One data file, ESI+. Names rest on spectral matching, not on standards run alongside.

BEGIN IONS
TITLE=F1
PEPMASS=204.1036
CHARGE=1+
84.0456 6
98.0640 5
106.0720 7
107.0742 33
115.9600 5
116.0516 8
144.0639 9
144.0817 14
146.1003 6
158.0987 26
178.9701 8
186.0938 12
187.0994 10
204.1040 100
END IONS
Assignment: Tentative composition C12H14NO2+. (p = 0.66). Retention 0.4 min.
Peak assignments: m/z 204.1040 C12H14NO2+ (precursor); m/z 187.0994 C12H13NO+•; m/z 186.0938 C12H12NO+ (H2O lost); m/z 158.0987 C11H12N+ (CH2O2 lost); m/z 144.0817 C10H10N+ (C2H4O2 lost); m/z 116.0516 C8H6N+ (C4H8O2 lost); m/z 107.0742 C7H9N+•; m/z 84.0456 C4H6NO+

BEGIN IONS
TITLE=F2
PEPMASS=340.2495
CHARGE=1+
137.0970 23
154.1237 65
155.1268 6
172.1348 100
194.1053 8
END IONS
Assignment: Likely formula C19H33NO4 ([M+H]+, ion C19H34NO4+). (p = 0.93). Retention 0.9 min.
Peak assignments: m/z 172.1348 C9H18NO2+; m/z 154.1237 C9H16NO+; m/z 137.0970 C9H13O+

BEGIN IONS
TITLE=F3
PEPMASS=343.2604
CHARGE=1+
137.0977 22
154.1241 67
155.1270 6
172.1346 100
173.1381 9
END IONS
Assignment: Ion formula C18H35N2O4+; adduct and structure open. (p = 1.00). Retention 1.0 min.
Peak assignments: m/z 172.1346 C9H18NO2+; m/z 154.1241 C9H16NO+; m/z 137.0977 C9H13O+

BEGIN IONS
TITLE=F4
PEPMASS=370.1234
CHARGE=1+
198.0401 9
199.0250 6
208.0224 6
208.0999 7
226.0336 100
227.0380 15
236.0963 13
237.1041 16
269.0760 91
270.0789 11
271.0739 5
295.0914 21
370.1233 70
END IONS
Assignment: Likely formula C19H19N3O3S ([M+H]+, ion C19H20N3O3S+). (p = 0.97). Retention 2.5 min.
Ranked candidates for C19H19N3O3S [M+H]+: 20% O=C(O)CN1CCN(C2=Nc3ccc(O)cc3Sc3ccccc32)CC1 (in silico); 80% none of these
Peak assignments: m/z 370.1233 C19H20N3O3S+ (precursor); m/z 295.0914 C17H15N2OS+ (C2H5NO2 lost); m/z 269.0760 C15H13N2OS+; m/z 237.1041 C15H13N2O+; m/z 236.0963 C15H12N2O+•; m/z 226.0336 C13H8NOS+; m/z 208.0999 C11H14NO3+; m/z 198.0401 C12H8NS+

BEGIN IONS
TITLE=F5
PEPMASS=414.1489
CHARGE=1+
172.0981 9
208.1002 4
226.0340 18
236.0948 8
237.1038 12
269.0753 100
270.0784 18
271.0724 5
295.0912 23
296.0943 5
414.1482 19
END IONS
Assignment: Likely formula C21H23N3O4S ([M+H]+, ion C21H24N3O4S+). Class: Benzothiazepines. (p = 0.98). Retention 2.7 min.
Ranked candidates for C21H23N3O4S [M+H]+: 17% O=C(O)COCCN1CCN(C2=Nc3ccc(O)cc3Sc3ccccc32)CC1 (in silico); 83% none of these
Peak assignments: m/z 414.1482 C21H24N3O4S+ (precursor); m/z 295.0912 C17H15N2OS+; m/z 271.0724 C14H11N2O4+; m/z 269.0753 C15H13N2OS+; m/z 237.1038 C15H13N2O+; m/z 236.0948 C12H14NO4+; m/z 226.0340 C13H8NOS+; m/z 172.0981 C8H14NO3+

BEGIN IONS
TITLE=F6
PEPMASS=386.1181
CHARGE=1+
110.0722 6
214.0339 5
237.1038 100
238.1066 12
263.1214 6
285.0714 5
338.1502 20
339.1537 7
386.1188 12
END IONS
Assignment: Level 4: C19H19N3O4S | [M+H]+. Retention 2.8 min.
Peak assignments: m/z 386.1188 C19H20N3O4S+ (precursor); m/z 338.1502 C19H20N3O3+ (OS lost); m/z 285.0714 C15H13N2O2S+; m/z 263.1214 C17H15N2O+; m/z 237.1038 C15H13N2O+; m/z 214.0339 C12H8NOS+; m/z 110.0722 C5H8N3+

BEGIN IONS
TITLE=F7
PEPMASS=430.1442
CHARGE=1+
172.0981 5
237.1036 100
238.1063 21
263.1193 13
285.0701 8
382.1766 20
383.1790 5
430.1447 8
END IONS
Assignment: Likely formula C21H23N3O5S ([M+H]+, ion C21H24N3O5S+). Class: Benzothiazepines. (p = 0.97). Retention 2.9 min.
Ranked candidates for C21H23N3O5S [M+H]+: 20% O=C(O)COCCN1CCN(C2=Nc3ccc(O)cc3S(=O)c3ccccc32)CC1 (in silico); 80% none of these
Peak assignments: m/z 430.1447 C21H24N3O5S+ (precursor); m/z 382.1766 C21H24N3O4+ (OS lost); m/z 263.1193 C17H15N2O+; m/z 237.1036 C15H13N2O+; m/z 172.0981 C8H14NO3+

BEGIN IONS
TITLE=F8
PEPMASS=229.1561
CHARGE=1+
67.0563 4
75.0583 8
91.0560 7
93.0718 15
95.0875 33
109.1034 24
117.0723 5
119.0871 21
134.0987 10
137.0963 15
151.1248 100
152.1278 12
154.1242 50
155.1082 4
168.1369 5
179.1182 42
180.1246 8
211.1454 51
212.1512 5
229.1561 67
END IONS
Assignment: Likely formula C11H20N2O3 ([M+H]+, ion C11H21N2O3+). (p = 0.96). Retention 3.0 min.
Peak assignments: m/z 229.1561 C11H21N2O3+ (precursor); m/z 211.1454 C11H19N2O2+ (H2O lost); m/z 179.1182 C10H15N2O+ (CH6O2 lost); m/z 155.1082 C9H15O2+ (C2H6N2O lost); m/z 154.1242 C9H16NO+ (C2H5NO2 lost); m/z 151.1248 C9H15N2+ (C2H6O3 lost); m/z 137.0963 C9H13O+ (C2H8N2O2 lost); m/z 134.0987 C9H12N+ (C2H9NO3 lost); m/z 119.0871 C9H11+; m/z 95.0875 C7H11+; m/z 93.0718 C7H9+; m/z 91.0560 C7H7+

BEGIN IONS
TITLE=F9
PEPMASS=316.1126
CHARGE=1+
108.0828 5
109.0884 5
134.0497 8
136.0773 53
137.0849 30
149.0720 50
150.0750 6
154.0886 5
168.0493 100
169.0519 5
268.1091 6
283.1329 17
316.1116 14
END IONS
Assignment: Level 2: Omeprazole 4-desmethylthioether | C16H17N3O2S | [M+H]+ | Cc1cnc(CSc2nc3cc(OC)ccc3[nH]2)c(C)c1O. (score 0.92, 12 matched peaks). Retention 3.2 min.
Peak assignments: m/z 316.1116 C16H18N3O2S+ (precursor); m/z 283.1329 C16H17N3O2+•; m/z 268.1091 C15H14N3O2+ (CH4S lost); m/z 168.0493 C8H10NOS+; m/z 149.0720 C8H9N2O+; m/z 137.0849 C8H11NO+•; m/z 136.0773 C8H10NO+; m/z 108.0828 C7H10N+

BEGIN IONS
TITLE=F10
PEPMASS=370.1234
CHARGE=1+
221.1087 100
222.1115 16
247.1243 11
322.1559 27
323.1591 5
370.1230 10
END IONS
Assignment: Likely formula C19H19N3O3S ([M+H]+, ion C19H20N3O3S+). (p = 0.97). Retention 3.4 min.
Ranked candidates for C19H19N3O3S [M+H]+: 22% O=C(O)CN1CCN(C2=Nc3ccccc3S(=O)c3ccccc32)CC1 (in silico); 78% none of these
Peak assignments: m/z 370.1230 C19H20N3O3S+ (precursor); m/z 322.1559 C19H20N3O2+ (OS lost); m/z 247.1243 C17H15N2+; m/z 221.1087 C15H13N2+

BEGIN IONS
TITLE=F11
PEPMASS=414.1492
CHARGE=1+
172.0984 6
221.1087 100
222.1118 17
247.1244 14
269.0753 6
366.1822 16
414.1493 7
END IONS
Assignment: Likely formula C21H23N3O4S ([M+H]+, ion C21H24N3O4S+). (p = 0.96). Retention 3.5 min.
Ranked candidates for C21H23N3O4S [M+H]+: 20% O=C(O)COCCN1CCN(C2=Nc3ccccc3S(=O)c3ccccc32)CC1 (in silico); 80% none of these
Peak assignments: m/z 414.1493 C21H24N3O4S+ (precursor); m/z 366.1822 C21H24N3O3+ (OS lost); m/z 269.0753 C15H13N2OS+; m/z 247.1244 C17H15N2+; m/z 221.1087 C15H13N2+; m/z 172.0984 C8H14NO3+

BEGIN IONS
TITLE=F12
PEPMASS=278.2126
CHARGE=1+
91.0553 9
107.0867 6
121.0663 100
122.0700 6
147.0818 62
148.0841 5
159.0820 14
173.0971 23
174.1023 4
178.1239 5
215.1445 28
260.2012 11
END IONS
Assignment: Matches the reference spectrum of Venlafaxine. Formula C17H27NO2, ion [M+H]+, structure CN(C)CC(c1ccc(OC)cc1)C1(O)CCCCC1. Retention 3.6 min.
Peak assignments: m/z 260.2012 C17H26NO+ (H2O lost); m/z 215.1445 C15H19O+ (C2H9NO lost); m/z 178.1239 C11H16NO+; m/z 147.0818 C10H11O+; m/z 121.0663 C8H9O+

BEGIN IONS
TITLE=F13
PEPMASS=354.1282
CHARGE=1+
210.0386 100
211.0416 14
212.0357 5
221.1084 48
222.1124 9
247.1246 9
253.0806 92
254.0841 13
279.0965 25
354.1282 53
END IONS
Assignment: Likely formula C19H19N3O2S ([M+H]+, ion C19H20N3O2S+). Class: Benzothiazepines. (p = 1.00). Retention 3.7 min.
Ranked candidates for C19H19N3O2S [M+H]+: 21% O=C(O)CN1CCN(C2=Nc3ccccc3Sc3ccccc32)CC1 (in silico); 79% none of these
Peak assignments: m/z 354.1282 C19H20N3O2S+ (precursor); m/z 279.0965 C17H15N2S+ (C2H5NO2 lost); m/z 253.0806 C15H13N2S+; m/z 247.1246 C17H15N2+; m/z 221.1084 C15H13N2+; m/z 210.0386 C13H8NS+

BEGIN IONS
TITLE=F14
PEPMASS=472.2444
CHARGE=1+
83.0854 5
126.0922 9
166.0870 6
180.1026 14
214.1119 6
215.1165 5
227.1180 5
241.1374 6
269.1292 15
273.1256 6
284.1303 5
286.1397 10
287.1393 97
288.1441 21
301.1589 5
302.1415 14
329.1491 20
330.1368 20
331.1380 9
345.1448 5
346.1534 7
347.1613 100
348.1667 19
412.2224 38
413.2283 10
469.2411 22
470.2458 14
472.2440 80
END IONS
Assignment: Likely formula C25H33N3O6 ([M+H]+, ion C25H34N3O6+). Class: Tetrapyrroles and derivatives. (p = 0.90). Retention 4.4 min.
Peak assignments: m/z 472.2440 C25H34N3O6+ (precursor); m/z 347.1613 C18H23N2O5+; m/z 345.1448 C18H21N2O5+; m/z 330.1368 C18H20NO5+; m/z 302.1415 C17H20NO4+; m/z 284.1303 C17H18NO3+; m/z 273.1256 C15H17N2O3+; m/z 269.1292 C16H17N2O2+; m/z 180.1026 C10H14NO2+; m/z 166.0870 C9H12NO2+; m/z 126.0922 C7H12NO+; m/z 83.0854 C6H11+

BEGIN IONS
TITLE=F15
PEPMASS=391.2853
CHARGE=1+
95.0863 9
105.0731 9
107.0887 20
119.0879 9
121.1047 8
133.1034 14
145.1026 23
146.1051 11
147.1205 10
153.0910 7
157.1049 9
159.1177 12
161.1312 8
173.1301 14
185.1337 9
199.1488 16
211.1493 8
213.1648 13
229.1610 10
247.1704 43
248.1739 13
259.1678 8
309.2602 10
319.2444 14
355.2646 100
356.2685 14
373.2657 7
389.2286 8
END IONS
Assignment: Likely formula C24H38O4 ([M+H]+, ion C24H39O4+). (p = 0.71). Retention 4.8 min.
Ranked candidates: 9% 1,3,12-Trihydroxycholan-24-oic acid, CC(CCC(=O)O)C1CCC2C3CCC4CC(O)CC(O)C4(C)C3CC(O)C12C as [M+H-H2O]+; 3% 12alpha-hydroxy-3-oxo-5beta-cholan-24-oate, CC(CCC(=O)O)C1CCC2C3CCC4CC(=O)CCC4(C)C3CC(O)C12C as [M+H]+; 88% none of these
Peak assignments: m/z 355.2646 C24H35O2+ (2 H2O lost); m/z 319.2444 C24H31+ (H8O4 lost); m/z 309.2602 C23H33+ (CH6O4 lost); m/z 247.1704 C16H23O2+; m/z 229.1610 C16H21O+; m/z 213.1648 C16H21+; m/z 211.1493 C16H19+; m/z 199.1488 C15H19+; m/z 185.1337 C14H17+; m/z 159.1177 C12H15+; m/z 145.1026 C11H13+; m/z 133.1034 C10H13+; m/z 95.0863 C7H11+

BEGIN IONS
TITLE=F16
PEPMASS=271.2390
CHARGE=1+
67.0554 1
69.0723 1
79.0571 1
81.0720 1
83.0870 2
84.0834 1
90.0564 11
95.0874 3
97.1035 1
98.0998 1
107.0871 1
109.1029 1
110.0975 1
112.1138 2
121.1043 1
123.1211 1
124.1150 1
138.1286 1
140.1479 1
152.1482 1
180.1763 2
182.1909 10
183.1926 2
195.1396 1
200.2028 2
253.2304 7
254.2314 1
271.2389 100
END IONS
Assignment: Tentative composition C15H31N2O2+. (p = 0.69). Retention 4.9 min.
Peak assignments: m/z 271.2389 C15H31N2O2+ (precursor); m/z 253.2304 C15H29N2O+ (H2O lost); m/z 200.2028 C12H26NO+ (C3H5NO lost); m/z 182.1909 C12H24N+ (C3H7NO2 lost); m/z 180.1763 C12H22N+ (C3H9NO2 lost); m/z 138.1286 C9H16N+; m/z 112.1138 C7H14N+; m/z 110.0975 C7H12N+; m/z 109.1029 C8H13+; m/z 107.0871 C8H11+; m/z 95.0874 C7H11+; m/z 90.0564 C3H8NO2+; m/z 83.0870 C6H11+; m/z 67.0554 C5H7+

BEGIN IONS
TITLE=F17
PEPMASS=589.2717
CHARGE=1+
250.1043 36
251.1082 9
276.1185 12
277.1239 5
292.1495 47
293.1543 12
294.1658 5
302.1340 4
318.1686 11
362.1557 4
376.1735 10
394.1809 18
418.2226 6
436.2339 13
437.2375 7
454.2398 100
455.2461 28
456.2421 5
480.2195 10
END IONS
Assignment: Likely formula C34H37FN2O6 ([M+H]+, ion C34H38FN2O6+). (p = 0.98). Retention 5.4 min.
Ranked candidates for C34H37FN2O6 [M+H]+: 6% COC(=O)CC(O)CC(O)CCn1c(-c2ccc(F)cc2)c(-c2ccccc2)c(C(=O)Nc2ccc(O)cc2)c1C(C)C (in silico); 6% COC(=O)CC(O)CC(O)CCn1c(-c2ccc(F)cc2)c(-c2ccccc2)c(C(=O)Nc2ccccc2O)c1C(C)C (in silico); 88% none of these
Peak assignments: m/z 318.1686 C22H21FN+; m/z 294.1658 C20H21FN+; m/z 250.1043 C17H13FN+

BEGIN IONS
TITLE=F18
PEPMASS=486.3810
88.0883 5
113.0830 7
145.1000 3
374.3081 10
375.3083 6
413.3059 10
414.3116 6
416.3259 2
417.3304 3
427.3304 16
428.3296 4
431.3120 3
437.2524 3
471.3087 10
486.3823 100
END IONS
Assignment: Not annotated. Retention 5.4 min.

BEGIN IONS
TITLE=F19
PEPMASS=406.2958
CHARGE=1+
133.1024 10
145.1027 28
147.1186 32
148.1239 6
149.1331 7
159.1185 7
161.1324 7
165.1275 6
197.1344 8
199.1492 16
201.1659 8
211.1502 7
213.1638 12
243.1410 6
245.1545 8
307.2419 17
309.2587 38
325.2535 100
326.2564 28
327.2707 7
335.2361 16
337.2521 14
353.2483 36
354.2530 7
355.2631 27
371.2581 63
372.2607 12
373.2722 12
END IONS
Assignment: Likely formula C24H36O4 ([M+NH4]+, ion C24H40NO4+). (p = 0.95). Retention 5.7 min.
Ranked candidates for C24H36O4 [M+NH4]+: 45% 3,12-Diketocholanic acid, CC(CCC(=O)O)C1CCC2C3CCC4CC(=O)CCC4(C)C3CC(=O)C12C; 7% 3,7-Diketocholanic acid, CC(CCC(=O)O)C1CCC2C3C(=O)CC4CC(=O)CCC4(C)C3CCC12C; 48% none of these
Peak assignments: m/z 353.2483 C24H33O2+ (2 H2O + NH3 lost); m/z 327.2707 C23H35O+ (CH5NO3 lost); m/z 325.2535 C23H33O+ (CH7NO3 lost); m/z 309.2587 C23H33+ (CH7NO4 lost); m/z 245.1545 C16H21O2+; m/z 211.1502 C16H19+; m/z 201.1659 C15H21+; m/z 199.1492 C15H19+; m/z 197.1344 C15H17+; m/z 165.1275 C11H17O+; m/z 159.1185 C12H15+; m/z 149.1331 C11H17+; m/z 147.1186 C11H15+; m/z 145.1027 C11H13+; m/z 133.1024 C10H13+

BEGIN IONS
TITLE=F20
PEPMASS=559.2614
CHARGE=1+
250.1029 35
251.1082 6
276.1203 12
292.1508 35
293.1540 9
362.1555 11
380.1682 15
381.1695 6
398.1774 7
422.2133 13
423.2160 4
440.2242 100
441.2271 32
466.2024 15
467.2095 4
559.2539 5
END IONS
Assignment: Likely formula C33H35FN2O5 ([M+H]+, ion C33H36FN2O5+). (p = 0.99). Retention 5.8 min.
Peak assignments: m/z 466.2024 C30H28NO4+ (C3H8FNO lost); m/z 292.1508 C20H19FN+; m/z 276.1203 C19H15FN+; m/z 250.1029 C17H13FN+

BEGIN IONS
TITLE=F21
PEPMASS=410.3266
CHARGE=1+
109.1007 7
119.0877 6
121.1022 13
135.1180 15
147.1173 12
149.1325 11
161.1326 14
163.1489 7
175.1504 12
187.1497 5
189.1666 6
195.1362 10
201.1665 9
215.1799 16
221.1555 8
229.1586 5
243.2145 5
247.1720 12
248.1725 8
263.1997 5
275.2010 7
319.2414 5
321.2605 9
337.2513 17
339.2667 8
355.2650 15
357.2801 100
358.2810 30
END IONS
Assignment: Ion formula C24H44NO4+; adduct and structure open. (p = 0.99). Retention 6.0 min.
Ranked candidates for C24H40O4 [M+NH4]+: 7% Deoxycholic acid, CC(CCC(=O)O)C1CCC2C3CCC4CC(O)CCC4(C)C3CC(O)C12C; 5% Hyodeoxycholic acid, CC(CCC(=O)O)C1CCC2C3CC(O)C4CC(O)CCC4(C)C3CCC12C; 88% none of these
Peak assignments: m/z 357.2801 C24H37O2+ (2 H2O + NH3 lost); m/z 321.2605 C24H33+ (H11NO4 lost); m/z 221.1555 C14H21O2+; m/z 215.1799 C16H23+; m/z 201.1665 C15H21+; m/z 189.1666 C14H21+; m/z 187.1497 C14H19+; m/z 175.1504 C13H19+; m/z 163.1489 C12H19+; m/z 161.1326 C12H17+; m/z 149.1325 C11H17+; m/z 147.1173 C11H15+; m/z 135.1180 C10H15+; m/z 121.1022 C9H13+

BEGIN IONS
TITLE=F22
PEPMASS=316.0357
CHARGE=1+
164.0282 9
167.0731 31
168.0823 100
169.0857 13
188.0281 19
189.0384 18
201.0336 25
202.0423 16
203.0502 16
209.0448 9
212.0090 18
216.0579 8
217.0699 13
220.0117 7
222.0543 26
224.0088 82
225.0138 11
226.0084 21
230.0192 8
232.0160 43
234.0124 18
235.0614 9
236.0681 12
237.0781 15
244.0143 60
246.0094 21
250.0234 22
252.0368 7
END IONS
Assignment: Neutral formula C14H9ClF3NO2 ([M+H]+); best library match Efavirenz, SMILES C1CC1C#CC1(C(F)(F)F)OC(=O)Nc2ccc(Cl)cc21. Retention 6.0 min.
Peak assignments: m/z 250.0234 C13H7ClF2N+ (CH3FO2 lost); m/z 244.0143 C11H6ClF3N+ (C3H4O2 lost); m/z 234.0124 C12H6ClFNO+ (C2H4F2O lost); m/z 232.0160 C10H6ClF3N+ (C4H4O2 lost); m/z 226.0084 C10H6ClFNO2+ (C4H4F2 lost); m/z 222.0543 C12H7F3N+ (C2H3ClO2 lost); m/z 217.0699 C13H9F2N+•; m/z 203.0502 C12H10ClN+•; m/z 202.0423 C12H9ClN+; m/z 168.0823 C12H10N+; m/z 167.0731 C12H9N+•

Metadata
Species: Homo sapiens
Mass spectrometer: maXis
Preparation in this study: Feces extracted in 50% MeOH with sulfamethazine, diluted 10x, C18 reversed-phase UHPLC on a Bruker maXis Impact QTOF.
Method: C18 RP-UHPLC, Bruker maXis Impact
Clinical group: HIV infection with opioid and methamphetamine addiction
Extract: 50% methanol
Material: feces
Treatment: with buffer
Study: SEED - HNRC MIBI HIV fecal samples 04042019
Keywords: CMI, SEED, HIV, fecal, Human
